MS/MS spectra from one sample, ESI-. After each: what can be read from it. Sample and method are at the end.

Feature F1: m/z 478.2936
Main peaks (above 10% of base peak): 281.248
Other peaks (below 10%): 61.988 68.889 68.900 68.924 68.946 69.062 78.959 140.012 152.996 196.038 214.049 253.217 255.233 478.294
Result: [M-H]- of LPE 18:1, C23H46NO7P (rule-based lipid annotation). The chain is known only by its carbons and double bonds. Energy setting: 27.5.
Peak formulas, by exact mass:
78.959 = O3P-
196.038 = C5H11NO5P-
253.217 = C16H29O2-
281.248 = C18H33O2-
478.294 = precursor

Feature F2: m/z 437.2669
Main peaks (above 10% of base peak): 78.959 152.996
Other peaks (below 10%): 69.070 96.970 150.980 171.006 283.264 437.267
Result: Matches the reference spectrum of LPA 18:0: C21H43O7P, ion [M-H]-. Belongs to lysophosphatidic acid. Energy setting: 27.5.
Peak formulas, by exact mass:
78.959 = O3P-
96.970 = H2O4P-
171.006 = C3H8O6P-
283.264 = C18H35O2-
437.267 = precursor

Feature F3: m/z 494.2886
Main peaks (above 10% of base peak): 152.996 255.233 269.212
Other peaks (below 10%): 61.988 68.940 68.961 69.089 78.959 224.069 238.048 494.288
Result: Likely formula C23H46NO8P ([M-H]-, ion C23H45NO8P-). Likely class: Glycerophospholipids. Energy setting: 27.5.
Peak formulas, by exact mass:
78.959 = O3P-
238.048 = C7H13NO6P-
269.212 = C16H29O3-
494.288 = precursor
Candidates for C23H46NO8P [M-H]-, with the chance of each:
CCCCCCCCCCCCCCCC(=O)OCC(O)COP(=O)(O)OCCNC(C)=O: 0.47
something else: 0.53

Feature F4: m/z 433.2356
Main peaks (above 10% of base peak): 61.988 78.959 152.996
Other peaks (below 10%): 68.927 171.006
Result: The ion is C21H38O7P-. Likely class: Glycerophospholipids. Energy setting: 27.5.
Peak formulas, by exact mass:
78.959 = O3P-
171.006 = C3H8O6P-

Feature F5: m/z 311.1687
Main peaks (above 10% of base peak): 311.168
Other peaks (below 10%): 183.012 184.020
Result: Likely formula C17H28O3S ([M-H]-, ion C17H27O3S-). Likely class: Benzene and substituted derivatives. Energy setting: 27.5.
Peak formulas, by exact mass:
183.012 = C8H7O3S-
311.168 = precursor
Candidates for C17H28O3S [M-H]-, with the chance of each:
4-undecan-3-ylbenzenesulfonic acid, CCCCCCCCC(CC)c1ccc(S(=O)(=O)O)cc1: 0.13
4-undecan-6-ylbenzenesulfonic acid, CCCCCC(CCCCC)c1ccc(S(=O)(=O)O)cc1: 0.11
C11-LAS, CCCCCCC(CCCC)c1ccc(S(=O)(=O)O)cc1: 0.07
4-undecan-2-ylbenzenesulfonic acid, CCCCCCCCCC(C)c1ccc(S(=O)(=O)O)cc1: 0.07
something else: 0.62

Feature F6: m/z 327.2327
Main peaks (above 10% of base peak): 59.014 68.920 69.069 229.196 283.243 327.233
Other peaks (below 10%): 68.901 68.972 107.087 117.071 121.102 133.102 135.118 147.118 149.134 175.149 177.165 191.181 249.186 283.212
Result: Lipid FA 22:6 (C22H32O2, [M-H]-); chains and positions are not fixed. Energy setting: 27.5.
Peak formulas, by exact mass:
59.014 = C2H3O2-
107.087 = C8H11-
117.071 = C9H9-
121.102 = C9H13-
133.102 = C10H13-
135.118 = C10H15-
147.118 = C11H15-
149.134 = C11H17-
175.149 = C13H19-
177.165 = C13H21-
191.181 = C14H23-
229.196 = C17H25- (C5H6O2 lost)
249.186 = C16H25O2- (C6H6 lost)
283.243 = C21H31- (CO2 lost)
327.233 = precursor

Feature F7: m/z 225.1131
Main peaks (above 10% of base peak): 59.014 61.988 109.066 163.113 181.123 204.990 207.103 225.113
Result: The ion is C12H17O4-. Energy setting: 27.5.
Peak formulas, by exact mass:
59.014 = C2H3O2-
109.066 = C7H9O-
163.113 = C11H15O- (CH2O3 lost)
181.123 = C11H17O2- (CO2 lost)
207.103 = C12H15O3- (H2O lost)
225.113 = precursor

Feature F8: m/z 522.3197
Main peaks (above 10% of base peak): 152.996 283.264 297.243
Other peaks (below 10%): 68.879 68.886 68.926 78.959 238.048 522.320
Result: Likely formula C25H50NO8P ([M-H]-, ion C25H49NO8P-). Likely class: Glycerophospholipids. Energy setting: 27.5.
Peak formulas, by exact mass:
78.959 = O3P-
238.048 = C7H13NO6P-
283.264 = C18H35O2-
297.243 = C18H33O3-
522.320 = precursor
Candidates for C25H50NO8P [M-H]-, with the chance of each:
CCCCCCCCCCCCCCCCCC(=O)OCC(O)COP(=O)(O)OCCNC(C)=O: 0.49
something else: 0.51

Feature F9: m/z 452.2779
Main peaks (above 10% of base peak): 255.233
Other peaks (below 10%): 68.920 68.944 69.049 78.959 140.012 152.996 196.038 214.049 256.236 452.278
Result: lysophosphatidylethanolamine; LPE 16:0; C21H44NO7P; [M-H]-. Energy setting: 27.5.
Peak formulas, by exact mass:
78.959 = O3P-
196.038 = C5H11NO5P-
452.278 = precursor

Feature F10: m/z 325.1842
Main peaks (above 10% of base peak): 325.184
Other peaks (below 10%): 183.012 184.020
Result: Likely formula C18H30O3S ([M-H]-, ion C18H29O3S-). Likely class: Benzene and substituted derivatives. Energy setting: 27.5.
Peak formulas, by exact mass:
183.012 = C8H7O3S-
325.184 = precursor
Candidates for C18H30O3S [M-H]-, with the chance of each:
4-dodecan-3-ylbenzenesulfonic acid, CCCCCCCCCC(CC)c1ccc(S(=O)(=O)O)cc1: 0.17
4-dodecan-6-ylbenzenesulfonic acid, CCCCCCC(CCCCC)c1ccc(S(=O)(=O)O)cc1: 0.12
4-dodecan-2-ylbenzenesulfonic acid, CCCCCCCCCCC(C)c1ccc(S(=O)(=O)O)cc1: 0.06
Dodecylbenzenesulfonic acid, CCCCCCCCCCCCc1ccc(S(=O)(=O)O)cc1: 0.05
something else: 0.60

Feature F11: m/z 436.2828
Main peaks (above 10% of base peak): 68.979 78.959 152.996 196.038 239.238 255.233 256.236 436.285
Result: The ion is C21H43NO6P-. Likely class: Glycerophospholipids. Energy setting: 27.5.
Peak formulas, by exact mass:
78.959 = O3P-
196.038 = C5H11NO5P-
239.238 = C16H31O-
436.285 = precursor

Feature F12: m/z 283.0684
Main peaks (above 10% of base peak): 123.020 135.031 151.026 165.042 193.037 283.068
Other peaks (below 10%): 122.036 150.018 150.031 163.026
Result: Likely formula C10H12N4O6 ([M-H]-, ion C10H11N4O6-). Likely class: Purine nucleosides. Energy setting: 27.5.
Peak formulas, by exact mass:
122.036 = C5H4N3O-
123.020 = C5H3N2O2-
135.031 = C5H3N4O-
150.031 = C6H4N3O2-
151.026 = C5H3N4O2-
165.042 = C6H5N4O2-
193.037 = C7H5N4O3- (C3H6O3 lost)
283.068 = precursor
Candidates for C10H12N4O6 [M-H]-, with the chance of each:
O=c1[nH]cnc2c1[nH]c(=O)n2C1OC(CO)C(O)C1O: 0.47
NC1=NC(=O)C2N=NC(C3OC(CO)C(O)C3O)=C2O1: 0.09
O=c1c2n[nH]c(C3OC(CO)C(O)C3O)c2ncn1O: 0.03
something else: 0.41

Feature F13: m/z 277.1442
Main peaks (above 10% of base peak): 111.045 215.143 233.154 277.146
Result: Likely formula C16H22O4 ([M-H]-, ion C16H21O4-). Energy setting: 27.5.
Peak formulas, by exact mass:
111.045 = C6H7O2-
215.143 = C15H19O- (CH2O3 lost)
233.154 = C15H21O2- (CO2 lost)
277.146 = precursor

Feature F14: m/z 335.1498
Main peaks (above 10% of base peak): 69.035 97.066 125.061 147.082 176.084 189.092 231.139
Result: The ion is C18H23O6-. Energy setting: 27.5.
Peak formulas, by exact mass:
69.035 = C4H5O-
97.066 = C6H9O-
125.061 = C7H9O2-
147.082 = C10H11O-
176.084 = C11H12O2-•
189.092 = C12H13O2-
231.139 = C15H19O2-

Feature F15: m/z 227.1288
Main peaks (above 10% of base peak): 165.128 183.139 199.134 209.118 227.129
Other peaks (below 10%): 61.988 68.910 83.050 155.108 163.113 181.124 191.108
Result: Likely formula C12H20O4 ([M-H]-, ion C12H19O4-). Energy setting: 27.5.
Peak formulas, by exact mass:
83.050 = C5H7O-
155.108 = C9H15O2- (C3H4O2 lost)
163.113 = C11H15O- (CH2O2 + H2O lost)
165.128 = C11H17O- (CH2O3 lost)
181.124 = C11H17O2- (CH2O2 lost)
183.139 = C11H19O2- (CO2 lost)
199.134 = C11H19O3- (CO lost)
209.118 = C12H17O3- (H2O lost)
227.129 = precursor

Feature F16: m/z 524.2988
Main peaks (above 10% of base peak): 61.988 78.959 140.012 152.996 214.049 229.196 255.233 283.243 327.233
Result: The ion is C24H47NO9P-. Likely class: Glycerophospholipids. Energy setting: 27.5.
Peak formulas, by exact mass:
78.959 = O3P-
140.012 = C2H7NO4P-
214.049 = C5H13NO6P-
229.196 = C17H25-
283.243 = C21H31-
327.233 = C22H31O2-

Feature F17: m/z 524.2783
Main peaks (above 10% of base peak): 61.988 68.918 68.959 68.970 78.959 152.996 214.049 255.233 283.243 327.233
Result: Fragments are those of a lysophosphatidylethanolamine. Mass fits LPE 22:6, C27H44NO7P, as [M-H]-. Double-bond position and branching are not determined. Energy setting: 27.5.
Peak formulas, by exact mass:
78.959 = O3P-
214.049 = C5H13NO6P-
283.243 = C21H31-
327.233 = C22H31O2-

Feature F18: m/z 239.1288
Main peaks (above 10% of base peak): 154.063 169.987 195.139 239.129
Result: Likely formula C13H20O4 ([M-H]-, ion C13H19O4-). Energy setting: 27.5.
Peak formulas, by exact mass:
154.063 = C8H10O3-•
195.139 = C12H19O2- (CO2 lost)
239.129 = precursor

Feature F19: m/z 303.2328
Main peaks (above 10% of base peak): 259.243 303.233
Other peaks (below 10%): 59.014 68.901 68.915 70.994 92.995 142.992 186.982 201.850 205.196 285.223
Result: Likely formula C20H32O2 ([M-H]-, ion C20H31O2-). Likely class: Fatty Acyls. Energy setting: 27.5.
Peak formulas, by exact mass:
59.014 = C2H3O2-
205.196 = C15H25- (C5H6O2 lost)
259.243 = C19H31- (CO2 lost)
285.223 = C20H29O- (H2O lost)
303.233 = precursor

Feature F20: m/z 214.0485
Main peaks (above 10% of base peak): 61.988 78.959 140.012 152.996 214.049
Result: The ion is C5H13NO6P-. Likely class: Glycerophospholipids. Energy setting: 27.5.
Peak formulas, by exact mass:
78.959 = O3P-
140.012 = C2H7NO4P- (C3H6O2 lost)
214.049 = precursor

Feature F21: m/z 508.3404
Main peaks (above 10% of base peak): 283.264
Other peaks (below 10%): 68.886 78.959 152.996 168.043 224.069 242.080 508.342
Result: Likely formula C25H52NO7P ([M-H]-, ion C25H51NO7P-). Likely class: Glycerophospholipids. Energy setting: 27.5.
Peak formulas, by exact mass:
78.959 = O3P-
224.069 = C7H15NO5P-
283.264 = C18H35O2-
508.342 = precursor
Candidates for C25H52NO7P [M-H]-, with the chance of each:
CCCCCCCCCCCCCCCCCC(=O)OCC(O)COP(=O)(O)OCCN(C)C: 0.47
something else: 0.53

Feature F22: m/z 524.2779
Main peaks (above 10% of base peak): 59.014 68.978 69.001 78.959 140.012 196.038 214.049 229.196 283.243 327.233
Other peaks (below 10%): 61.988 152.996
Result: LPE 22:6, C27H44NO7P, [M-H]-; lysophosphatidylethanolamine by its class-specific fragments. Energy setting: 27.5.
Peak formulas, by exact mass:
59.014 = C2H3O2-
78.959 = O3P-
140.012 = C2H7NO4P-
196.038 = C5H11NO5P-
214.049 = C5H13NO6P-
229.196 = C17H25-
283.243 = C21H31-
327.233 = C22H31O2-
